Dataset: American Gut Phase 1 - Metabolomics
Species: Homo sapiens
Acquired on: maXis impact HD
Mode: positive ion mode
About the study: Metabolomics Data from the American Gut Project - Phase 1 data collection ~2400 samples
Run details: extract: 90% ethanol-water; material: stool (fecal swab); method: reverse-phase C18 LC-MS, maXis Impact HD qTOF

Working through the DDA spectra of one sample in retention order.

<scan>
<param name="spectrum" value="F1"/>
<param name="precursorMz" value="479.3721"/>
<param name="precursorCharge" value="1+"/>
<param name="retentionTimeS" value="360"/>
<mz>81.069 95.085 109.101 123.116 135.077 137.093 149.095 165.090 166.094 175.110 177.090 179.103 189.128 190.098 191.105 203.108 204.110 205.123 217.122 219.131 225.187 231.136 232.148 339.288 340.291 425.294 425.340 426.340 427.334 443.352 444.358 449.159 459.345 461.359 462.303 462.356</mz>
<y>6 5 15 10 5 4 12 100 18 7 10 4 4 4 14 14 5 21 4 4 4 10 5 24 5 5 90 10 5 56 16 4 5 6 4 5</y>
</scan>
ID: Likely formula C29H50O5 ([M+H]+, ion C29H51O5+). Class: Prenol lipids. Estimated probability 0.96.
Peak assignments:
- 81.069: C6H9+
- 95.085: C7H11+
- 109.101: C8H13+
- 123.116: C9H15+
- 149.095: C10H13O+
- 165.090: C10H13O2+
- 175.110: C12H15O+
- 177.090: C11H13O2+
- 191.105: C12H15O2+
- 217.122: C14H17O2+
- 231.136: C15H19O2+
- 339.288: C21H39O3+
- 425.340: C29H45O2+
- 443.352: C29H47O3+
- 461.359: C29H49O4+
Chance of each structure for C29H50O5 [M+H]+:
- Cc1c(C)c2c(c(C)c1O)CCC(C)(CCCC(C)CCCC(C)(O)CCC(O)C(C)(C)O)O2: 0.29
- Cc1c(C)c2c(c(C)c1O)CCC(C)(CCCC(CO)CCCC(CO)CCCC(C)CO)O2: 0.07
- CCC(O)C(O)CCC(C)(O)CCCC(C)CCCC1(C)CCc2c(C)c(O)c(C)c(C)c2O1: 0.06
- something else: 0.58

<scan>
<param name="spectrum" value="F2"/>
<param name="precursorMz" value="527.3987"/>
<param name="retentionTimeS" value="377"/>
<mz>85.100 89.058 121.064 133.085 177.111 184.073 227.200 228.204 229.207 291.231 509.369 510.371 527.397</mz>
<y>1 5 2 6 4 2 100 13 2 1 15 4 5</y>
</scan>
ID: Not annotated.

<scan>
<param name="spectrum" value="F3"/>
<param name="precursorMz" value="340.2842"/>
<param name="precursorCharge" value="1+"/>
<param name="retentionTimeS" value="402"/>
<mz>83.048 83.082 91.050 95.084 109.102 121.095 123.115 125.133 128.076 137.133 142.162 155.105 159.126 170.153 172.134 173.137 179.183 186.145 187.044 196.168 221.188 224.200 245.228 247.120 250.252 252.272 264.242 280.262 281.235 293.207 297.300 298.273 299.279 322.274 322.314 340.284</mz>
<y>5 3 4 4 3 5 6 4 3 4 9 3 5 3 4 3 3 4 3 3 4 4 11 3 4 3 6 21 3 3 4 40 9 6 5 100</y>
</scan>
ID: Ion formula C20H38NO3+; adduct and structure open. Estimated probability 0.99.
Peak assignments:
- 83.048: C5H7O+
- 95.084: C7H11+
- 109.102: C8H13+
- 123.115: C9H15+
- 155.105: C9H15O2+
- 170.153: C10H20NO+
- 196.168: C12H22NO+
- 221.188: C15H25O+
- 224.200: C14H26NO+
- 250.252: C17H32N+
- 280.262: C18H34NO+
- 298.273: C18H36NO2+
- 322.274: C20H36NO2+
- 340.284: C20H38NO3+ precursor
Chance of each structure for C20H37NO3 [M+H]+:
- 2-acetamidooctadec-9-enoic acid, CCCCCCCCC=CCCCCCCC(NC(C)=O)C(=O)O: 0.15
- N-[(E,2S)-1-hydroxy-3-oxooctadec-4-en-2-yl]acetamide, CCCCCCCCCCCCCC=CC(=O)C(CO)NC(C)=O: 0.03
- something else: 0.82

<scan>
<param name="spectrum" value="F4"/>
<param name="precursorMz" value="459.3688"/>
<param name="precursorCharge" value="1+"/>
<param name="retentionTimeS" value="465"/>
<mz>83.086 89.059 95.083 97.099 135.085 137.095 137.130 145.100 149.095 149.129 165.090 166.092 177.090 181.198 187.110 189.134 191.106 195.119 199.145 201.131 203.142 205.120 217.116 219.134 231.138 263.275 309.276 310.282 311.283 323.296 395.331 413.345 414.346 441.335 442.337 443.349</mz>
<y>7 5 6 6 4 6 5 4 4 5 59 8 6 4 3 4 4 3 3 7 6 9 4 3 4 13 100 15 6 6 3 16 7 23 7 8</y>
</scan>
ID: Likely formula C26H50O6 ([M+H]+, ion C26H51O6+). Estimated probability 0.90.
Peak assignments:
- 137.095: C9H13O+
- 145.100: C11H13+
- 149.095: C10H13O+
- 165.090: C10H13O2+
- 177.090: C11H13O2+
- 203.142: C14H19O+
- 205.120: C13H17O2+
- 231.138: C15H19O2+
- 309.276: C20H37O2+

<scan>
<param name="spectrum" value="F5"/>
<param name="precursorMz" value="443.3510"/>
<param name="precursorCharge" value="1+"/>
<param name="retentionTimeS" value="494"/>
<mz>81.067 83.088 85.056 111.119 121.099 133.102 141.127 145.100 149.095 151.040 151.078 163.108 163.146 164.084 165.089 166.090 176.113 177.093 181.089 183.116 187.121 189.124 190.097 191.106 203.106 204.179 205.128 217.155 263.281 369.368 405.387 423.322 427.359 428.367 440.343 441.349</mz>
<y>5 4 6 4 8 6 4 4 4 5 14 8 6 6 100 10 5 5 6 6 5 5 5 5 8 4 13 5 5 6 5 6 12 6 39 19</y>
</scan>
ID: Ion formula C29H47O3+; adduct and structure open. Class: Prenol lipids. Estimated probability 0.96.
Peak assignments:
- 121.099: C9H13+
- 141.127: C9H17O+
- 145.100: C11H13+
- 149.095: C10H13O+
- 163.146: C12H19+
- 165.089: C10H13O2+
- 183.116: C14H15+
- 191.106: C12H15O2+
- 203.106: C13H15O2+

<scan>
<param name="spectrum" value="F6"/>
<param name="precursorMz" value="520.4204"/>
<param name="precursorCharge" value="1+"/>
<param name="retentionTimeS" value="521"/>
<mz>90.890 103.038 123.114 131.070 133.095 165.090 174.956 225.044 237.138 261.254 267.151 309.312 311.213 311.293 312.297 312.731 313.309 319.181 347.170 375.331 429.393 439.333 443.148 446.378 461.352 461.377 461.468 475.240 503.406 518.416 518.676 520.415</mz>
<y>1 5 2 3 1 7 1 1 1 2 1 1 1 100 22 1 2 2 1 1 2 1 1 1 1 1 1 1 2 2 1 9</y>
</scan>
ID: Likely formula C28H54O7 ([M+NH4]+, ion C28H58NO7+). Class: Carboxylic acids and derivatives. Estimated probability 0.93.
Peak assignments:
- 103.038: C4H7O3+
- 165.090: C10H13O2+
- 311.293: C20H39O2+
- 520.415: C28H58NO7+ precursor
Chance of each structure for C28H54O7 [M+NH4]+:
- CCCCCCCCCCCCCCCCCC(=O)OCCOCCOCCOCC(=O)OCC (in silico): 0.18
- something else: 0.82

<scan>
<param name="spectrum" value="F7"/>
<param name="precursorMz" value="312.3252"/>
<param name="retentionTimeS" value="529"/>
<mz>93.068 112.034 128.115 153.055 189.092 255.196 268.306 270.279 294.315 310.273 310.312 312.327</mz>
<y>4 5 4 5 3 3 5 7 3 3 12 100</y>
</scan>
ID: Unknown.

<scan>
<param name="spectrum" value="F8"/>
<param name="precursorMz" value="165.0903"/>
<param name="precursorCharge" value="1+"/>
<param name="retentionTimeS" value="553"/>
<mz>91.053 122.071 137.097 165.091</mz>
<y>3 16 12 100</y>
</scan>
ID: Ion formula C10H13O2+; adduct and structure open. Possibly formed in the source. Estimated probability 0.99.
Peak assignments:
- 91.053: C7H7+
- 122.071: C8H10O+•
- 165.091: C10H13O2+ precursor
